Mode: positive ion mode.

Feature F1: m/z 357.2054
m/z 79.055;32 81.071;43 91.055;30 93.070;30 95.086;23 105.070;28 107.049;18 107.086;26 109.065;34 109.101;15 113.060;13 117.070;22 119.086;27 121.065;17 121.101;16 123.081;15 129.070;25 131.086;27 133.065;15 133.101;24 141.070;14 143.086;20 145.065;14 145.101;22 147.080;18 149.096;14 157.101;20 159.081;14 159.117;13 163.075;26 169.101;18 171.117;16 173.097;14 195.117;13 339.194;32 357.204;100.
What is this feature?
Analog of Plomestane (C#CCC12CCC(=O)C=C1CCC1C3CCC(=O)C3(C)CCC12); mass difference +46.0055, +CH2O2. Ion C22H29O4+, neutral C22H28O4. The scaffold is a hypothesis. tR 9.8 min.
Assigned peaks: 79.055 C6H7+; 81.071 C6H9+; 91.055 C7H7+; 93.070 C7H9+; 95.086 C7H11+; 105.070 C8H9+; 107.049 C7H7O+; 107.086 C8H11+; 109.065 C7H9O+; 113.060 C6H9O2+; 117.070 C9H9+; 119.086 C9H11+; 121.065 C8H9O+; 121.101 C9H13+; 123.081 C8H11O+; 129.070 C10H9+; 131.086 C10H11+; 133.065 C9H9O+; 133.101 C10H13+; 143.086 C11H11+; 145.101 C11H13+; 147.080 C10H11O+; 149.096 C10H13O+; 157.101 C12H13+; 159.117 C12H15+; 163.075 C10H11O2+; 169.101 C13H13+; 171.117 C13H15+; 195.117 C15H15+; 339.194 C22H27O3+; 357.204 C22H29O4+ (precursor)

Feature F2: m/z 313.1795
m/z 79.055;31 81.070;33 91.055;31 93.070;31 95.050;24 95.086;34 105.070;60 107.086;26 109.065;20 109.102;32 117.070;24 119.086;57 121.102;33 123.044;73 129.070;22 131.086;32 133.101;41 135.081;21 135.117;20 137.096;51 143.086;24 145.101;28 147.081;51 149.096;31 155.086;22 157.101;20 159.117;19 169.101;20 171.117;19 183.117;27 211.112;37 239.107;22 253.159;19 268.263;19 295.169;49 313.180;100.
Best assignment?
Composition C20H25O3+; not identified further. (p = 1.00). tR 9.8 min.
Assigned peaks: 79.055 C6H7+; 81.070 C6H9+; 91.055 C7H7+; 93.070 C7H9+; 95.050 C6H7O+; 95.086 C7H11+; 105.070 C8H9+; 107.086 C8H11+; 109.065 C7H9O+; 109.102 C8H13+; 117.070 C9H9+; 119.086 C9H11+; 121.102 C9H13+; 123.044 C7H7O2+; 129.070 C10H9+; 131.086 C10H11+; 133.101 C10H13+; 135.081 C9H11O+; 135.117 C10H15+; 137.096 C9H13O+; 143.086 C11H11+; 145.101 C11H13+; 147.081 C10H11O+; 149.096 C10H13O+; 155.086 C12H11+; 157.101 C12H13+; 159.117 C12H15+; 169.101 C13H13+; 171.117 C13H15+; 183.117 C14H15+; 211.112 C15H15O+; 239.107 C16H15O2+; 253.159 C18H21O+; 295.169 C20H23O2+; 313.180 C20H25O3+ (precursor)

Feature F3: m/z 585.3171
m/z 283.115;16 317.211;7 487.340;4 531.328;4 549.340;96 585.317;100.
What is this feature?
No confident match or formula. tR 9.9 min.

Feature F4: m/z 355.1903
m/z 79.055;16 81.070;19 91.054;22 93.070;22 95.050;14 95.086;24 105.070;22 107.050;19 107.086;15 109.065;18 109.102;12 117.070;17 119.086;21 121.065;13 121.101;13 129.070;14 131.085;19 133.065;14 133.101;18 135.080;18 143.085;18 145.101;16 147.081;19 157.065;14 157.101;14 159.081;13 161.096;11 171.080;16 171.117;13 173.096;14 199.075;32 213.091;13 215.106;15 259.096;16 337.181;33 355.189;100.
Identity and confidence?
Composition C22H27O4+; not identified further. (p = 0.99). tR 9.9 min.
Assigned peaks: 79.055 C6H7+; 81.070 C6H9+; 91.054 C7H7+; 93.070 C7H9+; 95.050 C6H7O+; 95.086 C7H11+; 105.070 C8H9+; 107.050 C7H7O+; 107.086 C8H11+; 109.065 C7H9O+; 109.102 C8H13+; 117.070 C9H9+; 119.086 C9H11+; 121.065 C8H9O+; 121.101 C9H13+; 129.070 C10H9+; 131.085 C10H11+; 133.065 C9H9O+; 133.101 C10H13+; 135.080 C9H11O+; 143.085 C11H11+; 145.101 C11H13+; 147.081 C10H11O+; 157.065 C11H9O+; 157.101 C12H13+; 159.081 C11H11O+; 161.096 C11H13O+; 171.080 C12H11O+; 171.117 C13H15+; 173.096 C12H13O+; 199.075 C13H11O2+; 213.091 C14H13O2+; 215.106 C14H15O2+; 259.096 C15H15O4+; 337.181 C22H25O3+; 355.189 C22H27O4+ (precursor)

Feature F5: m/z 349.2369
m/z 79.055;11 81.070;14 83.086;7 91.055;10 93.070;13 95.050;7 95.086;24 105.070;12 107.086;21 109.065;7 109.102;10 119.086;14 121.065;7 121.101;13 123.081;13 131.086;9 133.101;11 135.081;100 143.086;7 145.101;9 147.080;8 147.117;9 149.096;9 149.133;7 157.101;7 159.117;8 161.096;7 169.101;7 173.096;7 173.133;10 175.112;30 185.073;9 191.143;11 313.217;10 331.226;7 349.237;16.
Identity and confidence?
C21H33O4+; most likely C21H32O4 as [M+H]+. No structure assigned. (p = 0.77). tR 9.9 min.
Assigned peaks: 79.055 C6H7+; 81.070 C6H9+; 83.086 C6H11+; 91.055 C7H7+; 93.070 C7H9+; 95.050 C6H7O+; 95.086 C7H11+; 105.070 C8H9+; 107.086 C8H11+; 109.065 C7H9O+; 109.102 C8H13+; 119.086 C9H11+; 121.065 C8H9O+; 121.101 C9H13+; 123.081 C8H11O+; 131.086 C10H11+; 133.101 C10H13+; 135.081 C9H11O+; 143.086 C11H11+; 145.101 C11H13+; 147.080 C10H11O+; 147.117 C11H15+; 149.096 C10H13O+; 149.133 C11H17+; 157.101 C12H13+; 159.117 C12H15+; 161.096 C11H13O+; 169.101 C13H13+; 173.096 C12H13O+; 173.133 C13H17+; 175.112 C12H15O+; 191.143 C13H19O+; 313.217 C21H29O2+; 331.226 C21H31O3+; 349.237 C21H33O4+ (precursor)

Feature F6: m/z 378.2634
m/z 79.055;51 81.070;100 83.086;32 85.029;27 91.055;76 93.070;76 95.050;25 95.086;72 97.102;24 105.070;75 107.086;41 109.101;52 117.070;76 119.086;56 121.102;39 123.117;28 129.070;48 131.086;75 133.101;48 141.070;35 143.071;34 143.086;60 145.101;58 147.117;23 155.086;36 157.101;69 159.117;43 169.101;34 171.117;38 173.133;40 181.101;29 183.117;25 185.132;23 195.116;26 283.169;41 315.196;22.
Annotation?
Composition C22H36NO4+; not identified further. (p = 1.00). tR 9.9 min.
Assigned peaks: 79.055 C6H7+; 81.070 C6H9+; 83.086 C6H11+; 85.029 C4H5O2+; 91.055 C7H7+; 93.070 C7H9+; 95.050 C6H7O+; 95.086 C7H11+; 97.102 C7H13+; 105.070 C8H9+; 107.086 C8H11+; 109.101 C8H13+; 117.070 C9H9+; 119.086 C9H11+; 121.102 C9H13+; 123.117 C9H15+; 129.070 C10H9+; 131.086 C10H11+; 133.101 C10H13+; 141.070 C11H9+; 143.071 C7H11O3+; 143.086 C11H11+; 145.101 C11H13+; 147.117 C11H15+; 155.086 C12H11+; 157.101 C12H13+; 159.117 C12H15+; 169.101 C13H13+; 171.117 C13H15+; 173.133 C13H17+; 181.101 C14H13+; 183.117 C14H15+; 185.132 C14H17+; 195.116 C15H15+; 283.169 C19H23O2+; 315.196 C20H27O3+

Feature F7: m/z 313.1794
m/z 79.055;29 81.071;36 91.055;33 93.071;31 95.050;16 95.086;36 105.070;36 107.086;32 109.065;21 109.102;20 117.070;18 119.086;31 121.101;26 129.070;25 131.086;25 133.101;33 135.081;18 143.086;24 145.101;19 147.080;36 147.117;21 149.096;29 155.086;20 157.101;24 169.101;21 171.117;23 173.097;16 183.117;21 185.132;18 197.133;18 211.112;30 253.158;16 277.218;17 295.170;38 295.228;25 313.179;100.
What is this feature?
Composition C20H25O3+; not identified further. (p = 1.00). tR 9.9 min.
Assigned peaks: 79.055 C6H7+; 81.071 C6H9+; 91.055 C7H7+; 93.071 C7H9+; 95.050 C6H7O+; 95.086 C7H11+; 105.070 C8H9+; 107.086 C8H11+; 109.065 C7H9O+; 109.102 C8H13+; 117.070 C9H9+; 119.086 C9H11+; 121.101 C9H13+; 129.070 C10H9+; 131.086 C10H11+; 133.101 C10H13+; 135.081 C9H11O+; 143.086 C11H11+; 145.101 C11H13+; 147.080 C10H11O+; 147.117 C11H15+; 149.096 C10H13O+; 155.086 C12H11+; 157.101 C12H13+; 169.101 C13H13+; 171.117 C13H15+; 173.097 C12H13O+; 183.117 C14H15+; 185.132 C14H17+; 197.133 C15H17+; 211.112 C15H15O+; 253.158 C18H21O+; 295.170 C20H23O2+; 313.179 C20H25O3+ (precursor)

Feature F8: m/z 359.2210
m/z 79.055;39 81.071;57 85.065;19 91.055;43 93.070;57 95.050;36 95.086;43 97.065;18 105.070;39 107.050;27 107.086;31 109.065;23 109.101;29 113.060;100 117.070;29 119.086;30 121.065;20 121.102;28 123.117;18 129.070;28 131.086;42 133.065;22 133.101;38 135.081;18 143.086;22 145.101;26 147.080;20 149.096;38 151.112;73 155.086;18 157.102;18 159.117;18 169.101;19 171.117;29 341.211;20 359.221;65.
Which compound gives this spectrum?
C22H31O4+; most likely C22H30O4 as [M+H]+. No structure assigned. (p = 0.93). tR 9.9 min.
Ranked candidates for C22H30O4 [M+H]+: Canrenoic acid, CC12CCC(=O)C=C1C=CC1C2CCC2(C)C1CCC2(O)CCC(=O)O: 23%; 13-epi-13-J4-NeuroP, CCC1C(=O)C=CC1C=CC(O)CC=CCC=CCC=CCCC(=O)O: 4%; other: 73%
Assigned peaks: 79.055 C6H7+; 81.071 C6H9+; 85.065 C5H9O+; 91.055 C7H7+; 93.070 C7H9+; 95.050 C6H7O+; 95.086 C7H11+; 97.065 C6H9O+; 105.070 C8H9+; 107.050 C7H7O+; 107.086 C8H11+; 109.065 C7H9O+; 109.101 C8H13+; 113.060 C6H9O2+; 117.070 C9H9+; 119.086 C9H11+; 121.065 C8H9O+; 121.102 C9H13+; 123.117 C9H15+; 129.070 C10H9+; 131.086 C10H11+; 133.065 C9H9O+; 133.101 C10H13+; 135.081 C9H11O+; 143.086 C11H11+; 145.101 C11H13+; 147.080 C10H11O+; 149.096 C10H13O+; 151.112 C10H15O+; 155.086 C12H11+; 157.102 C12H13+; 159.117 C12H15+; 169.101 C13H13+; 171.117 C13H15+; 341.211 C22H29O3+; 359.221 C22H31O4+ (precursor)

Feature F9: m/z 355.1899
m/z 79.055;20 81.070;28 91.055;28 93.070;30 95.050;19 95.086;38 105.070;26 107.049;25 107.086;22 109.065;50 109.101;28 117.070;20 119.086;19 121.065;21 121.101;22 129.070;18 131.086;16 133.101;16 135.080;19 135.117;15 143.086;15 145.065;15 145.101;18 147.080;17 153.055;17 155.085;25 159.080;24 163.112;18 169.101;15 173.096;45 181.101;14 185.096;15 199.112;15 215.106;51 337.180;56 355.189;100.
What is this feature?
Composition C22H27O4+; not identified further. (p = 1.00). tR 9.9 min.
Assigned peaks: 79.055 C6H7+; 81.070 C6H9+; 91.055 C7H7+; 93.070 C7H9+; 95.050 C6H7O+; 95.086 C7H11+; 105.070 C8H9+; 107.049 C7H7O+; 107.086 C8H11+; 109.065 C7H9O+; 109.101 C8H13+; 117.070 C9H9+; 119.086 C9H11+; 121.065 C8H9O+; 121.101 C9H13+; 129.070 C10H9+; 131.086 C10H11+; 133.101 C10H13+; 135.080 C9H11O+; 135.117 C10H15+; 143.086 C11H11+; 145.065 C10H9O+; 145.101 C11H13+; 147.080 C10H11O+; 153.055 C8H9O3+; 155.085 C12H11+; 159.080 C11H11O+; 163.112 C11H15O+; 169.101 C13H13+; 173.096 C12H13O+; 181.101 C14H13+; 185.096 C13H13O+; 199.112 C14H15O+; 215.106 C14H15O2+; 337.180 C22H25O3+; 355.189 C22H27O4+ (precursor)

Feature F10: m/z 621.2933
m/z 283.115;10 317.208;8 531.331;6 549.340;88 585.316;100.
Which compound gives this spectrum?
No confident match or formula. tR 10.0 min.

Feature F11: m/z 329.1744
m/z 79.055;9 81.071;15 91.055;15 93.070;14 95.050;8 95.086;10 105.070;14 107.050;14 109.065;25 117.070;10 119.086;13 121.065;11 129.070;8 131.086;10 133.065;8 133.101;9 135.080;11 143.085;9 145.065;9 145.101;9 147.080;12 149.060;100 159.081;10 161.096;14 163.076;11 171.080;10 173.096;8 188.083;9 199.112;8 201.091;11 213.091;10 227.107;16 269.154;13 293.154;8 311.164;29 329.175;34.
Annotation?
Composition C20H25O4+; not identified further. (p = 1.00). tR 10.0 min.
Assigned peaks: 79.055 C6H7+; 81.071 C6H9+; 91.055 C7H7+; 93.070 C7H9+; 95.050 C6H7O+; 95.086 C7H11+; 105.070 C8H9+; 107.050 C7H7O+; 109.065 C7H9O+; 117.070 C9H9+; 119.086 C9H11+; 121.065 C8H9O+; 129.070 C10H9+; 131.086 C10H11+; 133.065 C9H9O+; 133.101 C10H13+; 135.080 C9H11O+; 143.085 C11H11+; 145.065 C10H9O+; 145.101 C11H13+; 147.080 C10H11O+; 149.060 C9H9O2+; 159.081 C11H11O+; 161.096 C11H13O+; 163.076 C10H11O2+; 171.080 C12H11O+; 173.096 C12H13O+; 199.112 C14H15O+; 201.091 C13H13O2+; 213.091 C14H13O2+; 227.107 C15H15O2+; 269.154 C18H21O2+; 293.154 C20H21O2+; 311.164 C20H23O3+; 329.175 C20H25O4+ (precursor)

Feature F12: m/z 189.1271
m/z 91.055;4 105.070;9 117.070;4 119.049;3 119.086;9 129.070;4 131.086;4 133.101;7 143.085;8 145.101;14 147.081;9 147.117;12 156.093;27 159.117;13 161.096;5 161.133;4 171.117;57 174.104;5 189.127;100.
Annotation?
Composition C13H17O+; not identified further. (p = 1.00). tR 10.0 min.
Assigned peaks: 91.055 C7H7+; 105.070 C8H9+; 117.070 C9H9+; 119.049 C8H7O+; 119.086 C9H11+; 129.070 C10H9+; 131.086 C10H11+; 133.101 C10H13+; 143.085 C11H11+; 145.101 C11H13+; 147.081 C10H11O+; 147.117 C11H15+; 156.093 C12H12+•; 159.117 C12H15+; 161.096 C11H13O+; 161.133 C12H17+; 171.117 C13H15+; 189.127 C13H17O+ (precursor)

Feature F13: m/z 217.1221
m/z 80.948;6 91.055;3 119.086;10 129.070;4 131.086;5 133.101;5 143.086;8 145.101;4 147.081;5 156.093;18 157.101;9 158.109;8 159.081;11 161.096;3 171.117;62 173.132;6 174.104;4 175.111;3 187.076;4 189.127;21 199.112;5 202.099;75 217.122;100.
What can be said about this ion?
Composition C14H17O2+; not identified further. (p = 0.99). tR 10.0 min.
Assigned peaks: 91.055 C7H7+; 119.086 C9H11+; 129.070 C10H9+; 131.086 C10H11+; 133.101 C10H13+; 143.086 C11H11+; 145.101 C11H13+; 147.081 C10H11O+; 156.093 C12H12+•; 157.101 C12H13+; 158.109 C12H14+•; 159.081 C11H11O+; 161.096 C11H13O+; 171.117 C13H15+; 173.132 C13H17+; 175.111 C12H15O+; 187.076 C12H11O2+; 189.127 C13H17O+; 199.112 C14H15O+; 202.099 C13H14O2+•; 217.122 C14H17O2+ (precursor)

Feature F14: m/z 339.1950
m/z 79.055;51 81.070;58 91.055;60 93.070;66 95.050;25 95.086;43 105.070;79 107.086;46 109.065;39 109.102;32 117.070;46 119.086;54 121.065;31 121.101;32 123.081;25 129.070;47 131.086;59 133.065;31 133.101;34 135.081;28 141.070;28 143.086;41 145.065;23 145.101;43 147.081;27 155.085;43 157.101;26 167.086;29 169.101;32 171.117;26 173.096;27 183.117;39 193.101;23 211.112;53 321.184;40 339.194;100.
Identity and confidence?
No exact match. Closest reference: Etonogestrel, C#CC1(O)CCC2C3CC=C4CC(=O)CCC4C3C(=C)CC21CC ([M+H]+ 325.2162), shifted by +13.9793 (+O -H2). That gives C22H26O3 ([M+H]+). Reads as CH2 oxidized to a carbonyl. The link is tentative. tR 10.0 min.
Assigned peaks: 79.055 C6H7+; 81.070 C6H9+; 91.055 C7H7+; 93.070 C7H9+; 95.050 C6H7O+; 95.086 C7H11+; 105.070 C8H9+; 107.086 C8H11+; 109.065 C7H9O+; 117.070 C9H9+; 119.086 C9H11+; 121.065 C8H9O+; 121.101 C9H13+; 123.081 C8H11O+; 129.070 C10H9+; 131.086 C10H11+; 133.065 C9H9O+; 133.101 C10H13+; 135.081 C9H11O+; 141.070 C11H9+; 143.086 C11H11+; 145.065 C10H9O+; 145.101 C11H13+; 147.081 C10H11O+; 155.085 C12H11+; 157.101 C12H13+; 167.086 C13H11+; 169.101 C13H13+; 171.117 C13H15+; 173.096 C12H13O+; 183.117 C14H15+; 211.112 C15H15O+; 321.184 C22H25O2+; 339.194 C22H27O3+ (precursor)

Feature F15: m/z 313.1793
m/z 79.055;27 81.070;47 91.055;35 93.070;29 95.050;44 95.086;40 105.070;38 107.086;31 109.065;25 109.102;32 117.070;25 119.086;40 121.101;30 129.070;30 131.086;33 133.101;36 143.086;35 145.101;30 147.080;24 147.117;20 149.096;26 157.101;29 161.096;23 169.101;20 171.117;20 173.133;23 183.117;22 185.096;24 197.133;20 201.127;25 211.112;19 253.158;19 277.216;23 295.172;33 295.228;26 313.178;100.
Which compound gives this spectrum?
Composition C20H25O3+; not identified further. (p = 1.00). tR 10.0 min.
Assigned peaks: 79.055 C6H7+; 81.070 C6H9+; 91.055 C7H7+; 93.070 C7H9+; 95.050 C6H7O+; 95.086 C7H11+; 105.070 C8H9+; 107.086 C8H11+; 109.065 C7H9O+; 109.102 C8H13+; 117.070 C9H9+; 119.086 C9H11+; 121.101 C9H13+; 129.070 C10H9+; 131.086 C10H11+; 133.101 C10H13+; 143.086 C11H11+; 145.101 C11H13+; 147.080 C10H11O+; 147.117 C11H15+; 149.096 C10H13O+; 157.101 C12H13+; 161.096 C11H13O+; 169.101 C13H13+; 171.117 C13H15+; 173.133 C13H17+; 183.117 C14H15+; 185.096 C13H13O+; 197.133 C15H17+; 201.127 C14H17O+; 211.112 C15H15O+; 253.158 C18H21O+; 313.178 C20H25O3+ (precursor)

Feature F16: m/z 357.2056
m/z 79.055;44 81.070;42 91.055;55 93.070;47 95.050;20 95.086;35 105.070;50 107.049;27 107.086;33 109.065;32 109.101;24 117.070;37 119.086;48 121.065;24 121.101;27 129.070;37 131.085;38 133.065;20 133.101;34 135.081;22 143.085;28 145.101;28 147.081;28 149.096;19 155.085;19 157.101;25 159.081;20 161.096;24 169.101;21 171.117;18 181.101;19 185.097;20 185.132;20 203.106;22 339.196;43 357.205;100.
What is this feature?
Composition C22H29O4+; not identified further. (p = 1.00). tR 10.0 min.
Assigned peaks: 79.055 C6H7+; 81.070 C6H9+; 91.055 C7H7+; 93.070 C7H9+; 95.050 C6H7O+; 95.086 C7H11+; 105.070 C8H9+; 107.049 C7H7O+; 107.086 C8H11+; 109.065 C7H9O+; 109.101 C8H13+; 117.070 C9H9+; 119.086 C9H11+; 121.065 C8H9O+; 121.101 C9H13+; 129.070 C10H9+; 131.085 C10H11+; 133.065 C9H9O+; 133.101 C10H13+; 135.081 C9H11O+; 143.085 C11H11+; 145.101 C11H13+; 147.081 C10H11O+; 149.096 C10H13O+; 155.085 C12H11+; 157.101 C12H13+; 159.081 C11H11O+; 161.096 C11H13O+; 169.101 C13H13+; 171.117 C13H15+; 181.101 C14H13+; 185.097 C13H13O+; 185.132 C14H17+; 203.106 C13H15O2+; 339.196 C22H27O3+; 357.205 C22H29O4+ (precursor)

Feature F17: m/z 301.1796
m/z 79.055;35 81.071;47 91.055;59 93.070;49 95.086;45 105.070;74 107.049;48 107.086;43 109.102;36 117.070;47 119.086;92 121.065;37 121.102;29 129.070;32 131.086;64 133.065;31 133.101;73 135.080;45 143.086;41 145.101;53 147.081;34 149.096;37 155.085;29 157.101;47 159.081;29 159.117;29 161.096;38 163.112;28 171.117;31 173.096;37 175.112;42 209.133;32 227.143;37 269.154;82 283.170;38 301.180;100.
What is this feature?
Composition C19H25O3+; not identified further. (p = 1.00). tR 10.1 min.
Assigned peaks: 79.055 C6H7+; 81.071 C6H9+; 91.055 C7H7+; 93.070 C7H9+; 95.086 C7H11+; 105.070 C8H9+; 107.049 C7H7O+; 107.086 C8H11+; 109.102 C8H13+; 117.070 C9H9+; 119.086 C9H11+; 121.065 C8H9O+; 121.102 C9H13+; 129.070 C10H9+; 131.086 C10H11+; 133.065 C9H9O+; 133.101 C10H13+; 135.080 C9H11O+; 143.086 C11H11+; 145.101 C11H13+; 147.081 C10H11O+; 149.096 C10H13O+; 155.085 C12H11+; 157.101 C12H13+; 159.081 C11H11O+; 159.117 C12H15+; 161.096 C11H13O+; 163.112 C11H15O+; 171.117 C13H15+; 173.096 C12H13O+; 175.112 C12H15O+; 209.133 C16H17+; 227.143 C16H19O+; 269.154 C18H21O2+; 283.170 C19H23O2+; 301.180 C19H25O3+ (precursor)

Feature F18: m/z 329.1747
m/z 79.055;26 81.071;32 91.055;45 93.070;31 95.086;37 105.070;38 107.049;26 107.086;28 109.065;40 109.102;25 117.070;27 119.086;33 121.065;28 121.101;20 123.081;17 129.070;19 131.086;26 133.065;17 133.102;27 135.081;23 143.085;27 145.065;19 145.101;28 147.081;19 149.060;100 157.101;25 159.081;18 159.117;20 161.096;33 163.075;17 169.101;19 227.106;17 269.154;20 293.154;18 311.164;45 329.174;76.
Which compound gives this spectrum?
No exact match. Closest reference: Exemestane, C=C1CC2C(CCC3(C)C(=O)CCC23)C2(C)C=CC(=O)C=C12 ([M+H]+ 297.1849), shifted by +31.9898 (+O2). Likely C20H24O4, observed as [M+H]+. The formula is firmer than the structure. tR 10.1 min.
Assigned peaks: 79.055 C6H7+; 81.071 C6H9+; 91.055 C7H7+; 93.070 C7H9+; 95.086 C7H11+; 105.070 C8H9+; 107.049 C7H7O+; 107.086 C8H11+; 109.065 C7H9O+; 109.102 C8H13+; 117.070 C9H9+; 119.086 C9H11+; 121.065 C8H9O+; 121.101 C9H13+; 123.081 C8H11O+; 129.070 C10H9+; 131.086 C10H11+; 133.102 C10H13+; 135.081 C9H11O+; 143.085 C11H11+; 145.101 C11H13+; 147.081 C10H11O+; 149.060 C9H9O2+; 157.101 C12H13+; 159.081 C11H11O+; 159.117 C12H15+; 161.096 C11H13O+; 163.075 C10H11O2+; 169.101 C13H13+; 329.174 C20H25O4+ (precursor)

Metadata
Source given for the study: environmental samples
Acquired on: Q Exactive
Sample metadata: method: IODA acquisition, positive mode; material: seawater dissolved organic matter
Title: IODA Seawater Metabolomics from California Redtide 2020
Repository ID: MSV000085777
